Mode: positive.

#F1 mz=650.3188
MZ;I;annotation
81.0337;0.05;C5H5O+
85.0286;0.34;C4H5O2+
87.0080;0.07;C3H3O3+
95.0496;0.05;C6H7O+
95.0856;0.04;C7H11+
97.0286;0.20;C5H5O2+
99.0442;0.08;C5H7O2+
105.0185;0.16;C3H5O4+
105.0702;0.05;C8H9+
109.0285;0.17;C6H5O2+
121.1015;0.05;C9H13+
127.0394;0.40;C6H7O3+
133.1011;0.05;C10H13+
135.0805;0.06;C9H11O+
137.0963;0.08;C9H13O+
145.0496;0.13;C6H9O4+
145.1013;0.08;C11H13+
147.1168;0.08;C11H15+
149.0967;0.28;C10H13O+
157.1013;0.05;C12H13+
159.0283;0.06;C6H7O5+
171.1178;0.05;C13H15+
175.1127;0.04;C12H15O+
177.0914;1.00;C11H13O2+
179.1068;0.20;C11H15O2+
189.1275;0.34;C13H17O+
213.0402;0.07;C9H9O6+
219.1389;0.13;C14H19O2+
289.1933;0.04;
307.2056;0.22;C22H27O+
325.2166;0.49;C22H29O2+
343.2282;0.05;C22H31O3+
349.2175;0.29;C24H29O2+
367.2277;0.82;C24H31O3+
385.2378;0.38;C24H33O4+
541.1157;0.05;
Call: Likely formula C33H44O12 ([M+NH4]+, ion C33H48NO12+). Class: Steroids and steroid derivatives. Retention 4.0 min.

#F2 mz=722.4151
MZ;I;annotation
95.0492;0.32;C6H7O+
97.0648;0.28;C6H9O+
107.0858;0.08;C8H11+
111.0805;1.00;C7H11O+
119.0857;0.09;C9H11+
121.1013;0.18;C9H13+
123.0805;0.37;C8H11O+
133.1014;0.21;C10H13+
137.0967;0.14;C9H13O+
139.0752;0.55;C8H11O2+
145.1013;0.07;C11H13+
149.0964;0.07;C10H13O+
157.1013;0.16;C12H13+
159.1170;0.27;C12H15+
161.0965;0.23;C11H13O+
171.1172;0.25;C13H15+
175.1116;0.18;C12H15O+
179.1069;0.10;C11H15O2+
183.1163;0.07;C14H15+
187.1120;0.33;C13H15O+
197.1327;0.22;C15H17+
205.1228;0.07;C13H17O2+
223.1485;0.19;C17H19+
241.1582;0.07;C17H21O+
267.1744;0.07;C19H23O+
285.1847;0.17;C19H25O2+
307.2086;0.08;
309.2208;0.23;C22H29O+
325.2164;0.31;C22H29O2+
351.2340;0.15;C24H31O2+
369.2414;0.08;C24H33O3+
371.2230;0.17;C23H31O4+
447.2890;0.23;
465.3001;0.65;C30H41O4+
483.3114;0.25;C30H43O5+
627.3515;0.07;C36H51O9+ loss of C2H9NO3
Call: Likely formula C38H56O12 ([M+NH4]+, ion C38H60NO12+). Class: Steroids and steroid derivatives. Retention 4.1 min.

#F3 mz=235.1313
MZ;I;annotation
79.0545;0.12;C6H7+
81.0700;0.04;C6H9+
91.0544;0.23;C7H7+
93.0700;1.00;C7H9+
95.0854;0.05;C7H11+
105.0701;0.04;
107.0857;0.13;C8H11+
117.0702;0.04;C9H9+
117.9979;0.03;
119.0851;0.06;C9H11+
121.1013;0.13;C9H13+
132.9081;0.03;
133.1010;0.05;C10H13+
135.1162;0.03;
137.0602;0.02;
175.1481;0.04;
217.1595;0.05;
235.1315;0.60;C12H20NaO3+ (precursor)
Call: Composition C12H20NaO3+; not identified further. This ion alone may not settle the call. Retention 4.1 min.

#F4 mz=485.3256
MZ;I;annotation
83.0494;0.18;C5H7O+
105.0698;0.30;C8H9+
107.0856;0.45;C8H11+
109.1013;1.00;C8H13+
119.0859;0.16;C9H11+
121.1012;0.10;C9H13+
133.1015;0.20;C10H13+
135.1165;0.10;C10H15+
137.0963;0.09;C9H13O+
145.1013;0.26;C11H13+
147.1168;0.68;C11H15+
149.0958;0.39;C10H13O+
159.1169;0.27;C12H15+
161.0964;0.17;C11H13O+
161.1325;0.10;C12H17+
171.1168;0.24;C13H15+
173.1324;0.09;C13H17+
175.1117;0.27;C12H15O+
177.1280;0.08;C12H17O+
189.1277;0.83;C13H17O+
199.1482;0.09;C15H19+
209.1324;0.10;C16H17+
215.1436;0.10;C15H19O+
225.1640;0.21;C17H21+
267.1738;0.20;C19H23O+
283.2062;0.17;C20H27O+
307.2059;0.22;C22H27O+
319.2268;0.18;C20H31O3+
325.2161;0.69;C22H29O2+
341.2110;0.08;C22H29O3+
343.2276;0.27;C22H31O3+
367.2274;0.21;C24H31O3+
385.2391;0.08;C24H33O4+
425.3040;0.22;C28H41O3+ loss of C2H4O2
449.3061;0.27;C30H41O3+ loss of 2 H2O
467.3187;0.37;
Call: Composition C30H45O5+; not identified further. Class: Steroids and steroid derivatives. Retention 4.2 min.

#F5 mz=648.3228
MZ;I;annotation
75.0646;0.02;
81.0337;0.16;C5H5O+
85.0286;1.00;C4H5O2+
87.0077;0.27;C3H3O3+
97.0286;0.44;C5H5O2+
99.0441;0.19;C5H7O2+
103.0390;0.04;C4H7O3+
105.0183;0.56;C3H5O4+
109.0285;0.35;C6H5O2+
127.0390;0.87;C6H7O3+
129.0182;0.03;
145.0498;0.28;C6H9O4+
145.8578;0.02;
147.0298;0.03;
159.0293;0.25;C6H7O5+
189.0399;0.16;C7H9O6+
203.0700;0.03;
211.2160;0.02;
213.0393;0.03;
231.0503;0.21;C9H11O7+
249.0609;0.03;
287.2004;0.04;
329.2121;0.03;
481.0007;0.02;
Call: Likely formula C30H46O14 ([M+NH4]+, ion C30H50NO14+). Retention 4.2 min.

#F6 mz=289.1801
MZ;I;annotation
79.0545;0.05;C6H7+
81.0702;0.03;C6H9+
90.9769;0.04;
91.0546;0.03;C7H7+
97.1014;0.04;C7H13+
105.0699;0.03;C8H9+
109.1010;0.03;C8H13+
119.0856;0.04;C9H11+
135.0810;0.04;C9H11O+
145.0661;0.03;
147.0801;0.04;C10H11O+
155.0861;0.03;C12H11+
159.0812;0.28;C11H11O+
215.1425;0.05;C15H19O+ loss of C3H6O2
216.8497;0.03;
233.1535;0.12;C15H21O2+ loss of C3H4O
271.1693;0.21;C18H23O2+ loss of H2O
289.1797;1.00;C18H25O3+ (precursor)
Call: Composition C18H25O3+; not identified further. Retention 4.5 min.

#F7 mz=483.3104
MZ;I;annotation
81.0702;0.17;
95.0856;0.45;C7H11+
97.0649;0.20;C6H9O+
105.0703;0.19;C8H9+
107.0858;0.22;C8H11+
109.1016;0.15;C8H13+
113.0962;0.47;C7H13O+
121.1011;0.17;C9H13+
123.0805;1.00;C8H11O+
133.1013;0.17;C10H13+
139.1120;0.09;C9H15O+
141.0913;0.19;C8H13O2+
145.1013;0.29;C11H13+
147.1174;0.34;C11H15+
149.0965;0.29;C10H13O+
157.1016;0.17;C12H13+
159.1169;0.18;C12H15+
161.1326;0.16;C12H17+
163.1122;0.25;C11H15O+
167.1068;0.16;C10H15O2+
171.1170;0.31;C13H15+
173.1329;0.15;C13H17+
175.1120;0.16;C12H15O+
189.1279;0.44;C13H17O+
197.1329;0.27;
199.1488;0.27;
215.1436;0.10;C15H19O+
217.1590;0.09;
223.1488;0.17;
241.1584;0.30;C17H21O+
405.2791;0.20;
423.2910;0.18;C28H39O3+ loss of C2H4O2
439.2873;0.16;
447.2896;0.16;C30H39O3+ loss of 2 H2O
465.3007;0.66;C30H41O4+ loss of H2O
483.3123;0.97;C30H43O5+ (precursor)
Call: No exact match. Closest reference: 3-Epi-Isocucurbitacin D, CC(C)(O)C=CC(=O)C(C)(O)C1C(O)CC2(C)C3CC=C4C(CC(=O)C(O)C4(C)C)C3(C)C(=O)CC12C ([M+H-2H2O]+ 481.2949), shifted by +2.0157 (+H2). Ion formula C30H43O5+. The scaffold is a hypothesis. Retention 4.5 min.

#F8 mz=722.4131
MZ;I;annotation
95.0495;0.17;C6H7O+
107.0855;0.05;C8H11+
109.1013;0.04;C8H13+
114.1233;0.02;
121.1010;0.04;C9H13+
125.0961;0.03;
133.1007;0.04;C10H13+
135.0807;0.05;C9H11O+
145.1013;0.05;C11H13+
147.1170;0.14;C11H15+
149.0959;0.05;C10H13O+
157.1010;0.04;
161.0953;0.03;
171.1174;0.09;C13H15+
173.0965;0.03;
173.1323;0.04;
175.1120;0.09;C12H15O+
189.1269;0.20;C13H17O+
199.1491;0.03;
201.1631;0.03;
215.1446;0.03;
243.1749;0.04;C17H23O+
263.1779;0.04;
267.2098;0.02;
281.1901;0.06;C20H25O+
299.2016;0.03;
323.2016;0.05;C22H27O2+
387.2681;0.03;
405.2793;0.05;C28H37O2+
423.2920;0.03;
447.2858;0.18;
465.3005;1.00;C30H41O4+
483.3113;0.14;C30H43O5+
539.1223;0.03;
630.9148;0.03;
Call: Likely formula C38H56O12 ([M+NH4]+, ion C38H60NO12+). Retention 4.6 min.
Structure candidates for C38H56O12 [M+NH4]+, most likely first: CC(=O)OC(C)(C)C=CC(=O)C(C)C1C(O)CC2(C)C3CC=C4C(CC(OC5OC(CO)C(O)C(O)C5O)C(=O)C4(C)C)C3(C)C(=O)CC12C (in silico) 14% | CC(=O)OC(C)(C)C=CC(=O)C(C)(O)C1C(O)CC2(C)C3CC=C4C(C=C(OC5OC(CO)C(O)C(O)C5O)C(=O)C4(C)C)C3(C)CCC12C 4% | not listed 82%

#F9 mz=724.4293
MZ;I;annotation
81.0702;0.08;C6H9+
95.0858;0.15;C7H11+
97.0652;0.04;
107.0856;0.13;C8H11+
109.0649;0.11;C7H9O+
109.1012;0.18;C8H13+
113.0962;0.29;C7H13O+
121.1016;0.08;C9H13+
123.1170;0.10;C9H15+
125.0966;0.09;C8H13O+
133.1012;0.09;C10H13+
135.0809;0.04;
135.1171;0.04;
145.1012;0.10;C11H13+
147.1173;0.15;C11H15+
149.0967;0.08;C10H13O+
151.1119;0.26;C10H15O+
159.1169;0.09;C12H15+
169.1226;0.23;C10H17O2+
171.1172;0.09;C13H15+
175.1118;0.09;C12H15O+
187.1116;0.04;C13H15O+
189.1277;0.27;C13H17O+
201.1641;0.05;C15H21+
215.1437;0.09;C15H19O+
243.1745;0.12;C17H23O+
265.1949;0.08;C20H25+
307.2055;0.05;C22H27O+
325.2170;0.04;C22H29O2+
389.2851;0.04;C28H37O+
407.2972;0.20;
425.3051;0.18;C28H41O3+
431.2972;0.04;
449.3067;0.38;
467.3161;1.00;C30H43O4+
485.3271;0.60;C30H45O5+
Call: Likely formula C38H58O12 ([M+NH4]+, ion C38H62NO12+). Class: Steroids and steroid derivatives. Retention 4.6 min.

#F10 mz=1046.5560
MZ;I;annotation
81.0339;0.11;C5H5O+
85.0286;0.70;C4H5O2+
87.0079;0.25;C3H3O3+
95.9266;0.02;
97.0285;0.38;C5H5O2+
99.0442;0.06;C5H7O2+
103.0388;0.02;
105.0184;0.75;C3H5O4+
109.0286;0.43;C6H5O2+
127.0391;1.00;C6H7O3+
145.0499;0.30;C6H9O4+
159.0293;0.04;C6H7O5+
189.0401;0.03;
191.1787;0.04;C14H23+
208.1911;0.03;
213.0399;0.15;C9H9O6+
231.0505;0.49;C9H11O7+
249.0609;0.16;C9H13O8+
253.0712;0.04;
439.3565;0.12;C30H47O2+
477.6921;0.03;
Call: Likely formula C51H80O21 ([M+NH4]+, ion C51H84NO21+). Class: Prenol lipids. Retention 4.7 min.

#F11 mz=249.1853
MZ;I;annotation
81.0702;0.09;C6H9+
95.0856;0.07;C7H11+
109.1016;0.06;C8H13+
110.0845;0.05;
115.8635;0.06;
133.0650;0.10;C9H9O+
147.9548;0.06;
190.0967;0.09;
193.1224;0.59;C12H17O2+ loss of C4H8
202.1517;0.06;
202.2129;0.06;
203.1432;0.08;C14H19O+ loss of C2H6O
231.1751;0.09;C16H23O+ loss of H2O
249.1848;1.00;C16H25O2+ (precursor)
Call: Composition C16H25O2+; not identified further. Retention 5.2 min.

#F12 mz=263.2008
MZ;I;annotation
79.0545;0.24;C6H7+
81.0337;0.28;C5H5O+
81.0702;0.29;C6H9+
83.0496;0.15;C5H7O+
83.0857;0.04;C6H11+
91.0545;0.31;C7H7+
93.0701;0.57;C7H9+
95.0494;0.23;C6H7O+
95.0857;1.00;C7H11+
97.0651;0.15;C6H9O+
105.0702;0.24;C8H9+
107.0494;0.04;C7H7O+
107.0857;0.17;C8H11+
109.0649;0.11;C7H9O+
109.1014;0.13;C8H13+
119.0857;0.15;C9H11+
121.1014;0.09;C9H13+
129.0701;0.05;C10H9+
131.0856;0.11;C10H11+
133.0650;0.12;C9H9O+
133.1015;0.16;C10H13+
137.0963;0.03;
147.1171;0.13;C11H15+
149.0961;0.04;
151.1118;0.03;
157.1016;0.12;
159.1020;0.05;
161.1321;0.03;
173.1326;0.09;C13H17+ loss of C4H10O2
175.1112;0.05;C12H15O+ loss of C5H12O
187.1119;0.09;
193.1230;0.12;C12H17O2+ loss of C5H10
204.1137;0.05;
227.1442;0.03;
245.1536;0.05;
263.2009;0.39;C17H27O2+ (precursor)
Call: Composition C17H27O2+; not identified further. Retention 5.3 min.

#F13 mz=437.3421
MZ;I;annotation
95.0857;0.13;C7H11+
102.8864;0.06;
121.1013;0.06;C9H13+
159.0423;0.06;
175.1483;0.08;C13H19+
201.1632;0.07;C15H21+
203.1803;0.13;C15H23+
280.2336;0.07;
294.2526;0.08;
437.3417;1.00;C30H45O2+ (precursor)
Call: Composition C30H45O2+; not identified further. Class: Prenol lipids. Retention 5.9 min.

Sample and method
Sample origin: Cucumis melo
Acquired on: Q Exactive
Treatment: Pseudomonas 1606 and 3610 together
Material: root
Data set: bacterized plants
Accession: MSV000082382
